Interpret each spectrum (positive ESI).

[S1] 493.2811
84.081|42 (C5H10N+)
98.096|117 (C6H12N+)
100.076|76 (C5H10NO+)
112.112|74 (C7H14N+)
119.049|117 (C8H7O+)
120.057|81 (C8H8O+•)
129.139|51 (C7H17N2+)
155.118|257 (C8H15N2O+)
212.176|47 (C11H22N3O+)
214.191|66 (C11H24N3O+)
229.202|127 (C11H25N4O+)
251.070|165 (C16H11O3+)
252.073|31
265.086|401 (C17H13O3+)
266.089|84
322.143|54 (C20H20NO3+)
419.197|33 (C25H27N2O4+)
450.239|53 (C26H32N3O4+)
464.254|91 (C27H34N3O4+)
465.257|33
476.254|45 (C28H34N3O4+)
493.281|999 (precursor)
What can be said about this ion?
Ion formula C28H37N4O4+; adduct and structure open. Class: 2-arylbenzofuran flavonoids. Possibly formed in the source. (p = 0.98). Elutes at 2.1 min.

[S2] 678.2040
85.029|165 (C4H5O2+)
142.086|132 (C7H12NO2+)
170.081|180 (C8H12NO3+)
174.076|194 (C7H12NO4+)
188.092|79 (C8H14NO4+)
299.054|999 (C16H11O6+)
300.058|188
313.070|86 (C17H13O6+)
327.050|685 (C17H11O7+)
328.053|151
329.065|325 (C17H13O7+)
339.050|261 (C18H11O7+)
341.066|205 (C18H13O7+)
345.061|127 (C17H13O8+)
359.076|110 (C18H15O8+)
452.087|100
478.113|77
496.124|734 (C25H22NO10+)
497.127|236
514.134|105 (C25H24NO11+)
532.145|322 (C25H26NO12+)
533.149|115
What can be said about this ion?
Likely formula C31H35NO16 ([M+H]+, ion C31H36NO16+). (p = 0.91). Elutes at 2.7 min.

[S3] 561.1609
85.029|339 (C4H5O2+)
271.060|149 (C15H11O5+)
283.060|914 (C16H11O5+)
284.063|199
295.060|168 (C17H11O5+)
297.076|126 (C17H13O5+)
307.060|201 (C18H11O5+)
309.074|190 (C18H13O5+)
311.059|101
313.070|362 (C17H13O6+)
323.097|183 (C12H19O10+)
325.070|108 (C18H13O6+)
335.054|104 (C19H11O6+)
337.071|186 (C19H13O6+)
351.087|415 (C20H15O6+)
353.066|387 (C19H13O7+)
379.081|703 (C21H15O7+)
380.085|162
397.092|999 (C21H17O8+)
398.095|277
415.103|626 (C21H19O9+)
416.106|191
Identity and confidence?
cassiaoccidentalin A, CC1OC(c2c(O)cc3oc(-c4ccc(O)cc4)cc(=O)c3c2O)C(OC2OC(C)C(O)C(O)C2O)C(=O)C1O or a close isomer (C27H28O13, [M+H]+). Class: Flavonoids. (p = 0.92). Elutes at 3.0 min.
Chance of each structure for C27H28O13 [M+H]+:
- cassiaoccidentalin A, CC1OC(c2c(O)cc3oc(-c4ccc(O)cc4)cc(=O)c3c2O)C(OC2OC(C)C(O)C(O)C2O)C(=O)C1O: 0.17
- CC1OC(c2c(O)cc(O)c3c(=O)cc(-c4ccc(O)cc4)oc23)C(OC2OC(C)C(O)C(O)C2O)C(=O)C1O: 0.04
- something else: 0.79

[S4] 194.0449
95.037|48
95.049|221 (C6H7O+)
107.037|30
110.060|575 (C6H8NO+)
111.063|41
122.060|86 (C7H8NO+)
123.044|69 (C7H7O2+)
135.044|120 (C8H7O2+)
138.055|76 (C7H8NO2+)
149.047|168 (C8H7NO2+•)
150.055|85 (C8H8NO2+)
151.027|79
165.042|26
166.050|833 (C8H8NO3+)
167.054|94
178.050|107
194.045|999 (precursor)
What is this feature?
Ion formula C9H8NO4+; adduct and structure open. Possibly formed in the source. (p = 1.00). Elutes at 2.2 min.

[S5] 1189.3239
85.028|161 (C4H5O2+)
287.059|89
299.054|553 (C16H11O6+)
300.063|69
311.061|92 (C10H15O11+)
325.077|69 (C11H17O11+)
327.055|67 (C10H15O12+)
329.066|157 (C17H13O7+)
339.092|128 (C12H19O11+)
353.072|74 (C12H17O12+)
367.082|220 (C20H15O7+)
369.067|77 (C12H17O13+)
395.076|696 (C21H15O8+)
396.080|177
413.034|81 (C16H13O13+)
413.087|938 (C21H17O9+)
414.089|219
431.039|76
431.097|999 (C21H19O10+)
432.101|194
449.107|681 (C21H21O11+)
450.110|209
Best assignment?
Ion formula C54H61O30+; adduct and structure open. Class: Flavonoids. (p = 0.99). Elutes at 2.8 min.

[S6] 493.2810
84.081|44 (C5H10N+)
98.096|110 (C6H12N+)
100.076|72 (C5H10NO+)
112.112|75 (C7H14N+)
119.049|122 (C8H7O+)
120.057|85 (C8H8O+•)
129.139|51 (C7H17N2+)
155.118|260 (C8H15N2O+)
212.176|50 (C11H22N3O+)
214.191|63 (C11H24N3O+)
229.202|118 (C11H25N4O+)
251.070|156 (C16H11O3+)
253.086|33 (C16H13O3+)
265.086|407 (C17H13O3+)
266.089|81
322.143|51 (C20H20NO3+)
419.196|34 (C25H27N2O4+)
450.239|63 (C26H32N3O4+)
464.254|91 (C27H34N3O4+)
465.259|35
476.255|45 (C28H34N3O4+)
493.281|999 (precursor)
What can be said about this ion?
Ion formula C28H37N4O4+; adduct and structure open. Possibly formed in the source. (p = 0.94). Elutes at 2.2 min.

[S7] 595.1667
85.029|288 (C4H5O2+)
299.054|956 (C16H11O6+)
300.058|197
314.065|185
325.070|114 (C18H13O6+)
329.065|999 (C17H13O7+)
330.069|219
339.087|117 (C19H15O6+)
353.066|600 (C19H13O7+)
354.069|133
365.065|108
368.078|82
377.065|126
383.076|312 (C20H15O8+)
384.080|80
395.076|272
413.087|277 (C21H17O9+)
414.090|83
431.097|309 (C21H19O10+)
432.101|90
449.108|377 (C21H21O11+)
450.111|100
What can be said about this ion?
Ion formula C27H31O15+; adduct and structure open. Class: Flavonoids. (p = 1.00). Elutes at 2.3 min.

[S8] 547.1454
295.059|832 (C17H11O5+)
307.059|606 (C18H11O5+)
321.076|294 (C19H13O5+)
325.070|797 (C18H13O6+)
337.070|753 (C19H13O6+)
349.071|806 (C20H13O6+)
351.086|248 (C20H15O6+)
367.081|360 (C20H15O7+)
375.086|260
379.081|999 (C21H15O7+)
380.085|290
391.081|486
393.097|314 (C22H17O7+)
397.092|422 (C21H17O8+)
403.093|252
409.091|341 (C22H17O8+)
421.091|457 (C23H17O8+)
439.102|503 (C23H19O9+)
475.102|359 (C26H19O9+)
493.113|524 (C26H21O10+)
511.123|597 (C26H23O11+)
529.134|557 (C26H25O12+)
Identity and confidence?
Ion formula C26H27O13+; adduct and structure open. Class: Flavonoids. (p = 0.99). Elutes at 2.8 min.

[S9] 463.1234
287.055|164 (C15H11O6+)
299.054|999 (C16H11O6+)
300.058|209
311.055|115 (C17H11O6+)
313.069|207 (C17H13O6+)
315.049|568 (C16H11O7+)
316.053|131
325.070|150 (C18H13O6+)
327.050|125 (C17H11O7+)
329.065|230 (C17H13O7+)
339.049|110
339.087|389 (C19H15O6+)
340.090|89
353.066|106 (C19H13O7+)
367.081|470 (C20H15O7+)
368.085|121
395.076|824 (C21H15O8+)
396.080|251
409.092|171 (C22H17O8+)
413.087|457 (C21H17O9+)
414.090|145
427.102|175 (C22H19O9+)
What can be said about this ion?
Ion formula C22H23O11+; adduct and structure open. (p = 0.99). Elutes at 3.0 min.

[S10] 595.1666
85.028|313 (C4H5O2+)
287.054|180 (C15H11O6+)
299.054|999 (C16H11O6+)
300.058|214
311.054|156 (C17H11O6+)
313.069|101 (C17H13O6+)
323.054|166 (C18H11O6+)
325.070|207 (C18H13O6+)
327.049|90 (C17H11O7+)
329.065|257 (C17H13O7+)
339.086|174 (C19H15O6+)
353.065|180 (C19H13O7+)
367.081|393 (C20H15O7+)
368.084|101
369.059|122 (C19H13O8+)
395.076|765
396.079|207
413.086|990 (C21H17O9+)
414.090|283
431.097|811 (C21H19O10+)
432.100|245
449.107|210 (C21H21O11+)
What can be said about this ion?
Ion formula C27H31O15+; adduct and structure open. (p = 1.00). Elutes at 2.7 min.

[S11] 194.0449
95.049|117 (C6H7O+)
110.060|199 (C6H8NO+)
122.060|49 (C7H8NO+)
123.044|57 (C7H7O2+)
135.044|236 (C8H7O2+)
138.055|45 (C7H8NO2+)
145.028|187
149.047|42
150.055|77 (C8H8NO2+)
151.027|37
166.050|999 (C8H8NO3+)
167.053|103
177.055|306
178.049|74
194.045|303 (precursor)
What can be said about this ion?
Ion formula C9H8NO4+; adduct and structure open. Possibly formed in the source. (p = 1.00). Elutes at 2.5 min.

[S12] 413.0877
287.055|204 (C15H11O6+)
299.054|999 (C16H11O6+)
300.058|208
311.055|132 (C17H11O6+)
313.069|149 (C17H13O6+)
323.055|180 (C18H11O6+)
324.059|60
325.070|162 (C18H13O6+)
327.049|79 (C17H11O7+)
329.065|197 (C17H13O7+)
339.049|201 (C18H11O7+)
339.087|178 (C19H15O6+)
349.072|57 (C20H13O6+)
352.086|75
353.065|150 (C19H13O7+)
367.082|241 (C20H15O7+)
368.085|62
369.059|72 (C19H13O8+)
377.066|63 (C21H13O7+)
395.076|712 (C21H15O8+)
396.079|234
413.087|354 (precursor)
Annotation?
Ion formula C21H17O9+; adduct and structure open. (p = 0.99). Elutes at 2.8 min.

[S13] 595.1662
85.029|262 (C4H5O2+)
287.055|166 (C15H11O6+)
299.054|903 (C16H11O6+)
300.058|185
311.054|107 (C17H11O6+)
323.055|96 (C18H11O6+)
325.070|129 (C18H13O6+)
327.050|85 (C17H11O7+)
329.065|245 (C17H13O7+)
339.049|81 (C18H11O7+)
339.087|291 (C19H15O6+)
353.066|137 (C19H13O7+)
367.081|311 (C20H15O7+)
368.085|88
369.059|81 (C19H13O8+)
395.076|877
396.080|252
413.087|999 (C21H17O9+)
414.090|306
431.097|630 (C21H19O10+)
432.101|168
449.108|233 (C21H21O11+)
What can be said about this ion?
Ion formula C27H31O15+; adduct and structure open. (p = 1.00). Elutes at 2.8 min.

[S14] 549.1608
295.059|206 (C17H11O5+)
303.049|999 (C15H11O7+)
307.060|222 (C18H11O5+)
325.070|308 (C18H13O6+)
337.070|380 (C19H13O6+)
349.070|396
375.086|195
379.081|486
391.081|315
393.097|243
405.097|381 (C23H17O7+)
409.092|347
423.107|218 (C23H19O8+)
427.103|214 (C22H19O9+)
433.092|303 (C24H17O8+)
451.102|253 (C24H19O9+)
459.107|299 (C26H19O8+)
469.113|267 (C24H21O10+)
477.118|255 (C26H21O9+)
495.129|711 (C26H23O10+)
496.132|259
513.138|488 (C26H25O11+)
What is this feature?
Likely formula C26H28O13 ([M+H]+, ion C26H29O13+). Class: Flavonoids. (p = 0.96). Elutes at 2.7 min.
Chance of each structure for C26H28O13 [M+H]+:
- CC1OC(c2c(O)c(C3OCC(O)C(O)C3O)c3oc(-c4ccc(O)cc4)cc(=O)c3c2O)C(O)C(O)C1O (in silico): 0.08
- CC1OC(c2c(O)c(C3OCC(O)C(O)C3O)c(O)c3c(=O)cc(-c4ccc(O)cc4)oc23)C(O)C(O)C1O (in silico): 0.04
- something else: 0.88

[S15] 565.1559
295.059|561 (C17H11O5+)
307.060|496 (C18H11O5+)
321.076|215 (C19H13O5+)
325.071|411 (C18H13O6+)
337.070|348 (C19H13O6+)
349.071|502
361.070|363
363.087|231
379.081|686
391.081|934
392.084|292
409.092|725
427.103|279 (C22H19O9+)
463.103|318 (C25H19O9+)
475.103|304 (C26H19O9+)
481.113|652 (C25H21O10+)
482.117|245
493.113|743 (C26H21O10+)
494.117|274
511.124|999 (C26H23O11+)
512.127|312
529.134|547 (C26H25O12+)
Annotation?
Schaftoside, O=c1cc(-c2ccc(O)cc2)oc2c(C3OCC(O)C(O)C3O)c(O)c(C3OC(CO)C(O)C(O)C3O)c(O)c12 or a close isomer (C26H28O14, [M+H]+). (p = 1.00). Elutes at 2.6 min.
Chance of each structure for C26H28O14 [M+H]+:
- Schaftoside, O=c1cc(-c2ccc(O)cc2)oc2c(C3OCC(O)C(O)C3O)c(O)c(C3OC(CO)C(O)C(O)C3O)c(O)c12: 0.12
- Isoschaftoside, O=c1cc(-c2ccc(O)cc2)oc2c(C3OC(CO)C(O)C(O)C3O)c(O)c(C3OCC(O)C(O)C3O)c(O)c12: 0.08
- O=c1c(C2OCC(O)C(O)C2O)c(-c2ccc(O)cc2)oc2cc(O)c(C3OC(CO)C(O)C(O)C3O)c(O)c12: 0.04
- something else: 0.76

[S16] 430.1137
86.060|134 (C4H8NO+)
166.050|531 (C8H8NO3+)
194.045|122 (C9H8NO4+)
287.054|407 (C15H11O6+)
299.054|378 (C16H11O6+)
300.059|87
311.054|128 (C17H11O6+)
313.033|82 (C16H9O7+)
314.066|252 (C16H12NO6+)
323.054|273 (C18H11O6+)
325.034|399 (C17H9O7+)
327.050|270 (C17H11O7+)
329.065|597 (C17H13O7+)
330.069|133
339.050|317 (C18H11O7+)
340.082|192 (C18H14NO6+)
350.067|81 (C19H12NO6+)
357.061|322 (C18H13O8+)
368.077|999 (C19H14NO7+)
369.081|263
394.092|219 (C21H16NO7+)
430.113|872 (precursor)
What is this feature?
Ion formula C21H20NO9+; adduct and structure open. (p = 0.99). Elutes at 2.4 min.

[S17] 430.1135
86.060|249 (C4H8NO+)
287.055|256 (C15H11O6+)
299.054|376 (C16H11O6+)
300.058|89
311.055|89 (C17H11O6+)
314.065|999 (C16H12NO6+)
315.069|205
323.054|189 (C18H11O6+)
325.034|290 (C17H9O7+)
326.037|62
327.050|263 (C17H11O7+)
328.053|58
329.065|465 (C17H13O7+)
330.069|109
339.050|258 (C18H11O7+)
340.082|129 (C18H14NO6+)
357.061|304 (C18H13O8+)
358.064|70
368.077|732 (C19H14NO7+)
369.081|200
394.092|103 (C21H16NO7+)
430.113|320 (precursor)
Best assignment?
Likely formula C21H19NO9 ([M+H]+, ion C21H20NO9+). (p = 0.98). Elutes at 2.3 min.

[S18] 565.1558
85.029|398 (C4H5O2+)
295.059|319 (C17H11O5+)
299.054|615 (C16H11O6+)
325.070|417 (C18H13O6+)
329.065|397 (C17H13O7+)
337.070|435 (C19H13O6+)
349.071|290
353.066|976 (C19H13O7+)
365.065|523
379.081|505
383.076|999 (C20H15O8+)
391.081|321
395.075|327
409.092|297
419.098|642 (C20H19O10+)
421.092|426 (C23H17O8+)
439.102|357 (C23H19O9+)
475.102|285 (C26H19O9+)
493.113|416 (C26H21O10+)
511.123|731 (C26H23O11+)
512.127|296
529.134|699 (C26H25O12+)
Identity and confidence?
Likely formula C26H28O14 ([M+H]+, ion C26H29O14+). Class: Flavonoids. (p = 1.00). Elutes at 2.5 min.

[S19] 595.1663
85.029|413 (C4H5O2+)
129.055|109 (C6H9O3+)
287.055|154 (C15H11O6+)
299.054|867 (C16H11O6+)
300.058|163
311.054|119 (C17H11O6+)
313.070|102 (C17H13O6+)
323.055|124 (C18H11O6+)
325.070|183 (C18H13O6+)
329.065|224 (C17H13O7+)
339.087|163 (C19H15O6+)
353.065|142 (C19H13O7+)
367.081|391 (C20H15O7+)
368.085|125
369.058|91
395.076|779
396.080|206
413.086|999 (C21H17O9+)
414.090|257
431.097|738 (C21H19O10+)
432.100|235
449.107|194 (C21H21O11+)
Best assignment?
Ion formula C27H31O15+; adduct and structure open. (p = 1.00). Elutes at 2.9 min.

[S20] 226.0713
95.049|145
110.060|152 (C6H8NO+)
122.060|104 (C7H8NO+)
123.044|123
138.055|90 (C7H8NO2+)
151.026|57
166.050|999 (C8H8NO3+)
167.053|113
What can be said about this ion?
Level 3: C10H11NO5 | [M+H]+ | HDMBOA or isomer | O1c2cc(OC)ccc2N(OC)C(=O)C1O. Belongs to Benzoxazines. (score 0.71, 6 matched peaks). Elutes at 2.3 min.

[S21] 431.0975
283.060|82 (C16H11O5+)
287.055|147 (C15H11O6+)
299.054|999 (C16H11O6+)
300.058|241
311.055|140 (C17H11O6+)
313.070|135 (C17H13O6+)
323.055|119
325.070|187 (C18H13O6+)
327.050|259 (C17H11O7+)
328.054|83
329.065|317 (C17H13O7+)
339.049|81
339.087|189 (C19H15O6+)
353.066|129 (C19H13O7+)
367.081|280 (C20H15O7+)
368.085|78
395.076|507 (C21H15O8+)
396.080|136
397.091|80
413.087|391 (C21H17O9+)
414.090|110
431.096|112 (precursor)
Annotation?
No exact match. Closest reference: a known compound, O=C1c2c(O)cc(O)cc2OC(c2ccc(O)c(OC3OC(CO)C(O)C(O)C3O)c2)C1O ([M+H-H2O]+ 449.1078), shifted by -18.0106 (-H2O). Ion formula C21H19O10+. The formula is firmer than the structure. Co-elutes with S19, which gives this ion as a fragment: possibly formed in the source. Elutes at 2.9 min.

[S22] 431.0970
287.055|152 (C15H11O6+)
299.054|999 (C16H11O6+)
300.058|224
311.054|146 (C17H11O6+)
313.070|125 (C17H13O6+)
323.055|160
325.070|255 (C18H13O6+)
327.050|208 (C17H11O7+)
329.065|315 (C17H13O7+)
339.049|73
339.087|187 (C19H15O6+)
349.071|63 (C20H13O6+)
353.066|222 (C19H13O7+)
367.081|308 (C20H15O7+)
368.085|82
369.059|80
379.081|70
395.076|444 (C21H15O8+)
396.080|139
397.091|85
413.087|303 (C21H17O9+)
414.090|95
Identity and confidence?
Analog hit: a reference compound | O=C1c2c(O)cc(O)cc2OC(c2ccc(O)c(OC3OC(CO)C(O)C(O)C3O)c2)C1O | [M+H-H2O]+ | delta -18.0106 | -H2O. That gives C21H19O10+. The link is tentative. Possibly an in-source product of S19. Elutes at 2.8 min.

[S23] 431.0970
287.055|162 (C15H11O6+)
299.054|999 (C16H11O6+)
300.058|218
311.055|160 (C17H11O6+)
313.070|153 (C17H13O6+)
323.055|200
325.070|260 (C18H13O6+)
326.074|68
327.049|71 (C17H11O7+)
329.065|257 (C17H13O7+)
339.049|91
339.087|208 (C19H15O6+)
349.071|78 (C20H13O6+)
353.066|160 (C19H13O7+)
367.081|360 (C20H15O7+)
368.085|100
369.059|137
395.076|566 (C21H15O8+)
396.080|167
413.087|414 (C21H17O9+)
414.089|125
431.098|66 (precursor)
Best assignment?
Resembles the [M+H-H2O]+ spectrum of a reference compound (O=C1c2c(O)cc(O)cc2OC(c2ccc(O)c(OC3OC(CO)C(O)C(O)C3O)c2)C1O, m/z 449.1078); the precursor differs by -H2O. Ion formula C21H19O10+. The formula is firmer than the structure. Elutes at 2.8 min.

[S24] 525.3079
84.081|112 (C5H10N+)
84.960|156
98.096|138 (C6H12N+)
112.112|249 (C7H14N+)
129.139|346 (C7H17N2+)
145.029|127 (C9H5O2+)
155.118|173 (C8H15N2O+)
166.050|178 (C8H8NO3+)
177.055|700 (C10H9O3+)
204.102|224 (C12H14NO2+)
214.015|185
215.023|104
222.992|104
224.023|245
228.018|211
234.113|121 (C13H16NO3+)
241.001|144
242.034|153
275.175|164 (C16H23N2O2+)
390.247|97
405.249|164 (C21H33N4O4+)
525.307|999 (precursor)
Identity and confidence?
Likely formula C29H40N4O5 ([M+H]+, ion C29H41N4O5+). (p = 0.93). Elutes at 2.1 min.
Chance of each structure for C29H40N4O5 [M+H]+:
- COc1cc(C=CC(=O)N(CCCNCCCCNCCCN)C(=O)C=Cc2ccc(O)cc2)ccc1O: 0.16
- COc1cc(C=CC(=O)N2CCCCNCCCNC(c3ccc(O)cc3)CC(=O)NCCC2)ccc1O (in silico): 0.09
- something else: 0.75

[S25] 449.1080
85.029|76 (C4H5O2+)
137.023|999 (C7H5O3+)
138.027|93
138.055|62
153.018|123 (C7H5O4+)
163.039|74 (C9H7O3+)
166.050|178
177.018|94 (C9H5O4+)
179.034|206 (C9H7O4+)
219.029|167 (C11H7O5+)
233.044|54 (C12H9O5+)
235.060|72 (C12H11O5+)
253.070|82 (C12H13O6+)
261.039|133 (C13H9O6+)
279.050|370 (C13H11O7+)
280.052|61
287.055|99 (C15H11O6+)
289.070|181 (C15H13O6+)
299.055|83 (C16H11O6+)
303.050|150 (C15H11O7+)
329.065|79 (C17H13O7+)
413.087|71 (C21H17O9+)
Which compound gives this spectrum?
Ion formula C21H21O11+; adduct and structure open. (p = 1.00). Elutes at 2.5 min.

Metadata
Source: Zea mays
Instrument: Q-Exactive
Preparation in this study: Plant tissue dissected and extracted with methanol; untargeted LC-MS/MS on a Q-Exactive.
This injection: material: corn plant tissue; treatment: untreated control; extract: methanol
Study: Corn-Bacillus Interaction V
